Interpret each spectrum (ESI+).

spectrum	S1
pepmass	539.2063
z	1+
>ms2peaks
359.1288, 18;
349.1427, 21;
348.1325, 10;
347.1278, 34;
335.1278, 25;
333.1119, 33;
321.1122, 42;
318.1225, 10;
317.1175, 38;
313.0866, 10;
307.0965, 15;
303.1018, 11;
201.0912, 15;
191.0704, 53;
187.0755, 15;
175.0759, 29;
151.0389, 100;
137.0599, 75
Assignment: Main product ions: 191.0704 C11H11O3+, 151.0389 C8H7O3+, 137.0599 C8H9O2+. Precursor ion composition C33H31O7+; no structure assigned. Elutes at 217 s.

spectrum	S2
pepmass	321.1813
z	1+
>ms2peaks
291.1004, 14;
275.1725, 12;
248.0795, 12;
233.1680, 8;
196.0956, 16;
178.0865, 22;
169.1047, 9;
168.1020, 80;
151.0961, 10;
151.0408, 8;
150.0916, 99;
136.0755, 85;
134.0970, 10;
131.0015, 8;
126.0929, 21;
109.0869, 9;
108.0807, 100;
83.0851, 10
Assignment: Peaks explained: 150.0916 C9H12NO+, 108.0807 C7H10N+. Ion C17H25N2O4+, likely [M+H]+ of C17H24N2O4; structure open. Confidence 0.89. Elutes at 172 s.

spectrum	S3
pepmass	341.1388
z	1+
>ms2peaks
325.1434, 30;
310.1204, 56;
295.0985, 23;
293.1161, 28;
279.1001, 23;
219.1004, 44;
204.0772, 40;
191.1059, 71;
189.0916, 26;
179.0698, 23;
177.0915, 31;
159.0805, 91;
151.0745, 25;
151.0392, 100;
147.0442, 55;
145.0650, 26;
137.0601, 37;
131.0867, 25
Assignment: Fragments: 191.1059 C12H15O2+, 177.0915 C11H13O2+, 159.0805 C11H11O+, 151.0392 C8H7O3+, 147.0442 C9H7O2+, 137.0601 C8H9O2+. Ion formula C20H21O5+; adduct and structure open. Confidence 1.00. Elutes at 180 s.

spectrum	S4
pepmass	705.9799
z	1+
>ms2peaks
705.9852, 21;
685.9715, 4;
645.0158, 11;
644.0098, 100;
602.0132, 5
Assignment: Level 4: C19H22FNO20S2 | [M+K]+. Elutes at 8 s.

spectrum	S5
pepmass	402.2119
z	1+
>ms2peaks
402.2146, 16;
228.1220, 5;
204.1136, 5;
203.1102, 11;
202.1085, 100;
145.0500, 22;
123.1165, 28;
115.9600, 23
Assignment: Fragments: 202.1085 C9H16NO4+, 145.0500 C6H9O4+, 123.1165 C9H15+. Ion C19H32NO8+, likely [M+H]+ of C19H31NO8; structure open. Confidence 0.96. Elutes at 138 s.
Candidates for C19H31NO8 [M+H]+, with the chance of each: CC1(C)CC(OC(=O)CCC(=O)O)CC(C)(C)N1CCOC(=O)CCC(=O)O (in silico) (0.22) | something else (0.78)

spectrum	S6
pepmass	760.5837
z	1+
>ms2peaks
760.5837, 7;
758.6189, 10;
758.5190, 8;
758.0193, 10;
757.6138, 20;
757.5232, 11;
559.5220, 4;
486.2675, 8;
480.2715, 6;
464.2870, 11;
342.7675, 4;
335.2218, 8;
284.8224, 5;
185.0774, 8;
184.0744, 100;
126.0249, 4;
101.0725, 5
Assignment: Assigned ions: 559.5220 C34H72O3P+, 480.2715 C22H43NO8P+, 335.2218 C20H31O4+, 184.0744 C5H15NO4P+. PC 34:1, C42H82NO8P, [M+H]+; phosphatidylcholine by its class-specific fragments. Only the total of carbons and double bonds is known. Elutes at 478 s.

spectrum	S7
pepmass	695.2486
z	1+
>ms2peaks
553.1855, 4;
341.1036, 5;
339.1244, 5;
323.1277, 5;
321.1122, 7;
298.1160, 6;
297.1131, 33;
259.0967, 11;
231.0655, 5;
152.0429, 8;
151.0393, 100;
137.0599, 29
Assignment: Fragment formulas: 297.1131 C18H17O4+, 151.0393 C8H7O3+, 137.0599 C8H9O2+. Ion formula C40H39O11+; adduct and structure open. Confidence 0.95. Elutes at 207 s.

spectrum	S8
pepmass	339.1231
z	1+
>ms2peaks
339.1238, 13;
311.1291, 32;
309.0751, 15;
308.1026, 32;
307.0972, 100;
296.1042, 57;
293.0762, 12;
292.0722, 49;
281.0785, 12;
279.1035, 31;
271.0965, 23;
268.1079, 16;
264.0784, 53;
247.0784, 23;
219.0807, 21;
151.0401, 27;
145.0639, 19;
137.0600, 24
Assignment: Fragments: 307.0972 C19H15O4+, 271.0965 C16H15O4+, 151.0401 C8H7O3+, 137.0600 C8H9O2+. Ion formula C20H19O5+; adduct and structure open. Confidence 0.99. Elutes at 191 s.

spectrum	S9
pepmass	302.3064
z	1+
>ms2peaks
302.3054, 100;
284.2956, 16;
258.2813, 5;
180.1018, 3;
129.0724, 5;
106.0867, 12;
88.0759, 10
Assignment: Ion formula C18H40NO2+; adduct and structure open. Confidence 1.00. Elutes at 257 s.
